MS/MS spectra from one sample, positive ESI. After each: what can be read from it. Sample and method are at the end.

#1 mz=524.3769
s [above 20% of base peak] at m/z 104.107 [C5H14NO+] 184.072 [C5H15NO4P+] 522.356 524.372 [precursor].
m [5-20%] at m/z 185.076.
w [below 5%] at m/z 86.096 105.111 186.078 258.110 504.347 506.362 [C26H53NO6P+ (loss of H2O)] 507.366.
Result: Ion formula C26H55NO7P+; adduct and structure open. Class: Glycerophospholipids. Confidence 1.00. Eluted at 272 s. Collision energy 20.

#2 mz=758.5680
s [above 20% of base peak] at m/z 184.072 [C5H15NO4P+] 758.570 [precursor].
m [5-20%] at m/z 89.060 103.076 [C5H11O2+] 133.085 147.100 [C7H15O3+] 177.110 185.078 191.127 [C9H19O4+].
w [below 5%] at m/z 85.065 87.044 [C4H7O2+] 87.080 [C5H11O+] 101.059 [C5H9O2+] 101.097 [C6H13O+] 117.091 [C6H13O2+] 129.090 145.121 [C8H17O2+] 159.137 161.115 205.143 [C10H21O4+] 301.119 756.551.
Result: C42H81NO8P+; most likely C42H80NO8P as [M+H]+. No structure assigned. Class: Glycerophospholipids. Confidence 0.94. Eluted at 332 s. Collision energy 20.

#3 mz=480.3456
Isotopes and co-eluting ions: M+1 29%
s [above 20% of base peak] at m/z 104.107 [C5H14NO+] 184.072 [C5H15NO4P+] 480.347 [precursor].
m [5-20%] at m/z 86.096 [C5H12N+] 105.111.
w [below 5%] at m/z 124.999 [C2H6O4P+] 181.025 185.075 240.099 341.309 464.312 478.332.
Result: Ion formula C24H51NO6P+; adduct and structure open. Class: Glycerophospholipids. Confidence 1.00. Eluted at 336 s. Collision energy 20.

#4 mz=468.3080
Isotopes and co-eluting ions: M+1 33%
s [above 20% of base peak] at m/z 104.107 [C5H14NO+] 184.072 [C5H15NO4P+] 468.310 [precursor].
m [5-20%] at m/z 86.096 [C5H12N+] 412.286 [C19H43NO6P+ (loss of C3H4O)] 430.296 [C19H45NO7P+ (loss of C3H2)] 450.301 [C22H45NO6P+ (loss of H2O)] 466.330.
w [below 5%] at m/z 105.111 124.999 155.011 185.076 258.110 285.243 294.316 319.240 327.289 337.253 413.289 431.303 448.311 451.305.
Result: Ion formula C22H47NO7P+; adduct and structure open. Class: Glycerophospholipids. Confidence 1.00. Eluted at 340 s. Collision energy 20.

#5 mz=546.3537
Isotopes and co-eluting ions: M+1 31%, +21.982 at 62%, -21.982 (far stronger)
s [above 20% of base peak] at m/z 104.107 [C5H14NO+] 184.072 544.341 546.355 [precursor].
m [5-20%] at m/z 185.076.
w [below 5%] at m/z 86.097 [C5H12N+] 105.112 526.328 528.350.
Result: Ion formula C26H54NNaO7P+; adduct and structure open. Class: Glycerophospholipids. Another ion of the same compound would help confirm this. Confidence 0.98. Eluted at 348 s. Collision energy 20.

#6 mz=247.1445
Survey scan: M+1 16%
s [above 20% of base peak] at m/z 118.065 [C8H8N+ (loss of C6H11NO2)] 144.080 [C10H10N+ (loss of C4H9NO2)] 146.059 [C9H8NO+ (loss of C5H11NO)] 188.070 [C11H10NO2+ (loss of C3H9N)].
m [5-20%] at m/z 115.051 [C4H7N2O2+ (loss of C10H12)] 170.059 [C11H8NO+ (loss of C3H11NO)] 189.073.
Result: Ion formula C14H19N2O2+; adduct and structure open. Class: Carboxylic acids and derivatives. Confidence 1.00. Eluted at 432 s. Collision energy 20.

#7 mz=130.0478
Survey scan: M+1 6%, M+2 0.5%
s [above 20% of base peak] at m/z 84.045 [C4H6NO+ (loss of CH2O2)].
m [5-20%] at m/z 85.048 130.050 [precursor].
w [below 5%] at m/z 73.066.
Result: Ion formula C5H8NO3+; adduct and structure open. Confidence 0.91. Eluted at 466 s. Collision energy 20.

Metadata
Sample origin: Homo sapiens
MS platform: Bruker Impact II QqTOF
Clinical group: compensated NAFLD-related cirrhosis
Material: serum
Method: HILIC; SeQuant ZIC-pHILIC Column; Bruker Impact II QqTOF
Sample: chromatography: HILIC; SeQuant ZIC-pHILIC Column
Title: Cirrhosis-related metabolomics study
